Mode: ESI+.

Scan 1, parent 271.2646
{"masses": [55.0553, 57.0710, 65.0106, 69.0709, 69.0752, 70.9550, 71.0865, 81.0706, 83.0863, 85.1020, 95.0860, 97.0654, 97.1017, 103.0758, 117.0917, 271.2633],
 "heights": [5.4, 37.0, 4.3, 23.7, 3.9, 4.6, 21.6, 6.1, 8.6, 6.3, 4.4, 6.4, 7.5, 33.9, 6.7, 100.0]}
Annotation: C17H35O2+; most likely C17H34O2 as [M+H]+. No structure assigned. Class: Fatty Acyls. Elutes at 5080 s.
Fragment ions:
55.0553 C4H7+
57.0710 C4H9+
69.0709 C5H9+
71.0865 C5H11+
81.0706 C6H9+
83.0863 C6H11+
85.1020 C6H13+
95.0860 C7H11+
97.0654 C6H9O+
97.1017 C7H13+
103.0758 C5H11O2+
117.0917 C6H13O2+
271.2633 C17H35O2+ precursor

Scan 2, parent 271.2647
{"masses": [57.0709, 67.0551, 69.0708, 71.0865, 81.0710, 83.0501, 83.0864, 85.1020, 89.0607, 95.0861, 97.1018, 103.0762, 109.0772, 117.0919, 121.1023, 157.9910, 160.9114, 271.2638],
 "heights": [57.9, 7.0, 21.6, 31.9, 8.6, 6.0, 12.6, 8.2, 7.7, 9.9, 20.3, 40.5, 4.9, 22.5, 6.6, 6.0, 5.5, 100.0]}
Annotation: C17H35O2+; most likely C17H34O2 as [M+H]+. No structure assigned. Class: Fatty Acyls. Elutes at 5082 s.
Chance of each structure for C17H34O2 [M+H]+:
Methyl hexadecanoate, CCCCCCCCCCCCCCCC(=O)OC (0.37)
other (0.63)
Fragment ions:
57.0709 C4H9+
67.0551 C5H7+
69.0708 C5H9+
71.0865 C5H11+
81.0710 C6H9+
83.0501 C5H7O+
83.0864 C6H11+
85.1020 C6H13+
95.0861 C7H11+
97.1018 C7H13+
103.0762 C5H11O2+
117.0919 C6H13O2+
121.1023 C9H13+
271.2638 C17H35O2+ precursor

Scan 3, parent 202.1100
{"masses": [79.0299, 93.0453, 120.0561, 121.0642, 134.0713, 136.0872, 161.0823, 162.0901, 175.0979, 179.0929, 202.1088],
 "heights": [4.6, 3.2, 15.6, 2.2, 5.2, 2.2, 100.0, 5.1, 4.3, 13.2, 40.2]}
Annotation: Composition C10H12N5+; not identified further. Elutes at 5082 s.
Fragment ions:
79.0299 C4H3N2+
120.0561 C6H6N3+ (C4H6N2 lost)
134.0713 C7H8N3+ (C3H4N2 lost)
161.0823 C8H9N4+ (C2H3N lost)
175.0979 C9H11N4+ (HCN lost)
202.1088 C10H12N5+ precursor

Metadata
Organism: Streptomyces coelicolor
MS platform: Diones UltiMate 3000
Preparation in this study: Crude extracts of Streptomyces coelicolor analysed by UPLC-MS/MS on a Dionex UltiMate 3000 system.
Data set: Streptomyces data August 2019
